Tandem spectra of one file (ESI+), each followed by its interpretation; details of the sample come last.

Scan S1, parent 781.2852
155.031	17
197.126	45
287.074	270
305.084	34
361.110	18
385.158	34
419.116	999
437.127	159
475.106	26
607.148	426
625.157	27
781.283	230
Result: No annotation. Observed at 152 s.

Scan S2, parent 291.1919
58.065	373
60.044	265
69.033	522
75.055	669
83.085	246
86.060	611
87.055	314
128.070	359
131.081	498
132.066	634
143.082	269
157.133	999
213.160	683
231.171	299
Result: Likely formula C13H26N2O5 ([M+H]+, ion C13H27N2O5+). Observed at 150 s.
Peak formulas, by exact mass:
- 231.171 = C11H23N2O3+ loss of C2H4O2
- 213.160 = C11H21N2O2+ loss of C2H6O3
- 157.133 = C8H17N2O+ loss of C5H10O4
- 143.082 = C6H11N2O2+ loss of C7H16O3
- 132.066 = C5H10NO3+ loss of C8H17NO2
- 131.081 = C5H11N2O2+ loss of C8H16O3
- 128.070 = C6H10NO2+ loss of C7H17NO3
- 87.055 = C3H7N2O+
- 86.060 = C4H8NO+
- 83.085 = C6H11+
- 75.055 = C2H7N2O+
- 69.033 = C4H5O+
- 60.044 = C2H6NO+
- 58.065 = C3H8N+

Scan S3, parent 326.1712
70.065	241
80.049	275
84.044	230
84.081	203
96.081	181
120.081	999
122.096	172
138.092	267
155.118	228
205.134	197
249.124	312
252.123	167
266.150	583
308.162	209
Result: C15H24N3O5+ fits the precursor and fragments; [M+H]+ of C15H23N3O5. Structure not assigned. Observed at 153 s.
Peak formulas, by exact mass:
- 266.150 = C13H20N3O3+ loss of C2H4O2
- 252.123 = C13H18NO4+ loss of C2H6N2O
- 249.124 = C13H17N2O3+ loss of C2H7NO2
- 205.134 = C12H17N2O+ loss of C3H7NO4
- 155.118 = C8H15N2O+ loss of C7H9NO4
- 138.092 = C8H12NO+ loss of C7H12N2O4
- 122.096 = C8H12N+
- 120.081 = C8H10N+
- 96.081 = C6H10N+
- 84.081 = C5H10N+
- 84.044 = C4H6NO+
- 80.049 = C5H6N+
- 70.065 = C4H8N+

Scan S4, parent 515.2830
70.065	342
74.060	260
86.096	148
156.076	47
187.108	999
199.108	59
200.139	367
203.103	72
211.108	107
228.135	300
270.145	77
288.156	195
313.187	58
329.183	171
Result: Likely formula C22H38N6O8 ([M+H]+, ion C22H39N6O8+). Observed at 150 s.
Peak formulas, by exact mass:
- 329.183 = C14H25N4O5+ loss of C8H14N2O3
- 313.187 = C14H25N4O4+
- 270.145 = C12H20N3O4+
- 228.135 = C10H18N3O3+
- 211.108 = C10H15N2O3+
- 203.103 = C8H15N2O4+
- 200.139 = C9H18N3O2+
- 199.108 = C9H15N2O3+
- 187.108 = C8H15N2O3+
- 156.076 = C6H10N3O2+
- 86.096 = C5H12N+
- 74.060 = C3H8NO+
- 70.065 = C4H8N+

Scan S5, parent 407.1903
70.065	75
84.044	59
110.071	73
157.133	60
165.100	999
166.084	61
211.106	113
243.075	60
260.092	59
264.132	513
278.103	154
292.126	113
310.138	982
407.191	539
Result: Likely formula C17H28N4O6 ([M+Na]+, ion C17H28N4NaO6+). Observed at 147 s.
Candidates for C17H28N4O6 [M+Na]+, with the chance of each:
- CC(=O)NCCCCC(NC(=O)CNC(C)=O)C(=O)N1CCCC1C(=O)O (in silico) 10%
- CC(=O)NCCCCC(NC(=O)C(C)NC=O)C(=O)N1CCCC1C(=O)O (in silico) 3%
- something else 87%
Peak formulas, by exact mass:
- 407.191 = C17H28N4NaO6+ (precursor)
- 310.138 = C12H21N3NaO5+ loss of C5H7NO
- 292.126 = C12H19N3NaO4+ loss of C5H9NO2
- 278.103 = C14H16NO5+ loss of C3H12N3NaO
- 264.132 = C11H19N3NaO3+ loss of C6H9NO3
- 260.092 = C14H14NO4+ loss of C3H14N3NaO2
- 211.106 = C8H16N2NaO3+ loss of C9H12N2O3
- 166.084 = C7H13NNaO2+
- 165.100 = C7H14N2NaO+
- 157.133 = C8H17N2O+
- 110.071 = C5H8N3+
- 84.044 = C4H6NO+
- 70.065 = C4H8N+

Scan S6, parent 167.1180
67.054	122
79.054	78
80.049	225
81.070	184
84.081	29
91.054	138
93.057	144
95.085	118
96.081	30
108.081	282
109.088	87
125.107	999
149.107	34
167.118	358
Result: Ion formula C9H15N2O+; adduct and structure open. Observed at 147 s.
Peak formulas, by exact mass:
- 167.118 = C9H15N2O+ (precursor)
- 125.107 = C7H13N2+ loss of C2H2O
- 108.081 = C7H10N+ loss of C2H5NO
- 95.085 = C7H11+ loss of C2H4N2O
- 93.057 = C6H7N+•
- 91.054 = C7H7+ loss of C2H8N2O
- 81.070 = C6H9+ loss of C3H6N2O
- 80.049 = C5H6N+ loss of C4H9NO
- 79.054 = C6H7+ loss of C3H8N2O
- 67.054 = C5H7+ loss of C4H8N2O

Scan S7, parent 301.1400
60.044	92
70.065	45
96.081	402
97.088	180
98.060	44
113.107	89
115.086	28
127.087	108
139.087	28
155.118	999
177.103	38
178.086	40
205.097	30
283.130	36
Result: Ion formula probably C13H21N2O6+. Another ion of the same compound would help confirm this. Observed at 154 s.
Peak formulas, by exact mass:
- 155.118 = C8H15N2O+ loss of C5H6O5
- 127.087 = C6H11N2O+ loss of C7H10O5
- 113.107 = C6H13N2+ loss of C7H8O6
- 98.060 = C5H8NO+
- 96.081 = C6H10N+
- 70.065 = C4H8N+
- 60.044 = C2H6NO+

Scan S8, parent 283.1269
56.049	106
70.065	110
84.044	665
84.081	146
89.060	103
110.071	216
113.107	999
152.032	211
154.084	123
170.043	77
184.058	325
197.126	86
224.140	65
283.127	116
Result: Likely formula C11H20N2O5 ([M+Na]+, ion C11H20N2NaO5+). Likely class: Carboxylic acids and derivatives. Another ion of the same compound would help confirm this. Observed at 148 s.
Peak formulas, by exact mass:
- 283.127 = C11H20N2NaO5+ (precursor)
- 197.126 = C8H18N2NaO2+ loss of C3H2O3
- 184.058 = C6H11NNaO4+ loss of C5H9NO
- 170.043 = C5H9NNaO4+ loss of C6H11NO
- 154.084 = C6H13NNaO2+ loss of C5H7NO3
- 152.032 = C5H7NNaO3+ loss of C6H13NO2
- 113.107 = C6H13N2+ loss of C5H7NaO5
- 89.060 = C4H9O2+ loss of C7H11N2NaO3
- 84.081 = C5H10N+ loss of C6H10NNaO5
- 84.044 = C4H6NO+ loss of C7H14NNaO4
- 70.065 = C4H8N+
- 56.049 = C3H6N+

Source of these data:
Organism or sample type: Amycolatopsis japonicum
Mass spectrometer: Orbitrap ID-X
Preparation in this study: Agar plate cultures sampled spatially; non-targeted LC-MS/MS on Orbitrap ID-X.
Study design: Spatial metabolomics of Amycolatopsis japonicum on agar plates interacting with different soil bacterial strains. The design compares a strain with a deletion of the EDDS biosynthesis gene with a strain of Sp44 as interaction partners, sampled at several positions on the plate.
Setting: agar plate
Title: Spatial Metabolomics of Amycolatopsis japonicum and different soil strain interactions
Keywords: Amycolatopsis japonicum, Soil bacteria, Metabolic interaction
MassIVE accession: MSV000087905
